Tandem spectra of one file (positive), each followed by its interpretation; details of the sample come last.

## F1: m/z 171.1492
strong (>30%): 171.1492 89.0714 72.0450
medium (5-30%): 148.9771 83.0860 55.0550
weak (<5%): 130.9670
Ion C9H19N2O+, likely [M+H]+ of C9H18N2O; structure open. Confidence 0.90. tR 616 s.
Peak formulas, by exact mass: 55.0550 C4H7+ | 72.0450 C3H6NO+ | 83.0860 C6H11+ | 89.0714 C3H9N2O+ | 171.1492 precursor
Chance of each structure for C9H18N2O [M+H]+: 3-Cyclohexyl-1,1-dimethylurea, CN(C)C(=O)NC1CCCCC1 (0.28) | other (0.72)

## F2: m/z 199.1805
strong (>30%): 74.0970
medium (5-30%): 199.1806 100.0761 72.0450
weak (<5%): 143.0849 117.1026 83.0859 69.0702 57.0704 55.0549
Ion C11H23N2O+, likely [M+H]+ of C11H22N2O; structure open. Confidence 0.96. tR 618 s.
Peak formulas, by exact mass: 72.0450 C3H6NO+ | 74.0970 C4H12N+ | 83.0859 C6H11+ | 100.0761 C5H10NO+ | 199.1806 precursor
Chance of each structure for C11H22N2O [M+H]+: 3-cyclohexyl-1,1-diethylurea, CCN(CC)C(=O)NC1CCCCC1 (0.20) | other (0.80)

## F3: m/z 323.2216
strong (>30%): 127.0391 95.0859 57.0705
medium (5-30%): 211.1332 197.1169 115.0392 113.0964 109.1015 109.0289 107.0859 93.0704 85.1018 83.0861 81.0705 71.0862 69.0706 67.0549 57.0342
Composition C19H31O4+; not identified further. Confidence 0.99. tR 621 s.
Peak formulas, by exact mass: 57.0342 C3H5O+ | 57.0705 C4H9+ | 67.0549 C5H7+ | 69.0706 C5H9+ | 71.0862 C5H11+ | 81.0705 C6H9+ | 83.0861 C6H11+ | 85.1018 C6H13+ | 93.0704 C7H9+ | 95.0859 C7H11+ | 107.0859 C8H11+ | 109.0289 C6H5O2+ | 109.1015 C8H13+ | 113.0964 C7H13O+ | 115.0392 C5H7O3+ | 127.0391 C6H7O3+ | 197.1169 C11H17O3+ | 211.1332 C12H19O3+

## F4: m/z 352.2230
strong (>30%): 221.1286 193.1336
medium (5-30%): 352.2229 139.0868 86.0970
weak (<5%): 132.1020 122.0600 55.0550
Tentative composition C18H30N3O4+. Confidence 0.73. tR 615 s.
Peak formulas, by exact mass: 86.0970 C5H12N+ | 132.1020 C6H14NO2+ | 139.0868 C7H11N2O+ | 193.1336 C11H17N2O+ | 221.1286 C12H17N2O2+ | 352.2229 precursor

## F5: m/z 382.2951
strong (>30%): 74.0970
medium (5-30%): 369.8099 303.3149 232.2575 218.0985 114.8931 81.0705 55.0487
Composition C22H40NO4+; not identified further. Confidence 0.95. tR 619 s.
Peak formulas, by exact mass: 81.0705 C6H9+

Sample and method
Sample origin: Nostoc punctiforme PCC 73102
Instrument: Q Exactive HF
Method: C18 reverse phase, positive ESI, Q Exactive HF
Extract: solid-phase extraction of supernatant
Material: culture supernatant (SPE)
Data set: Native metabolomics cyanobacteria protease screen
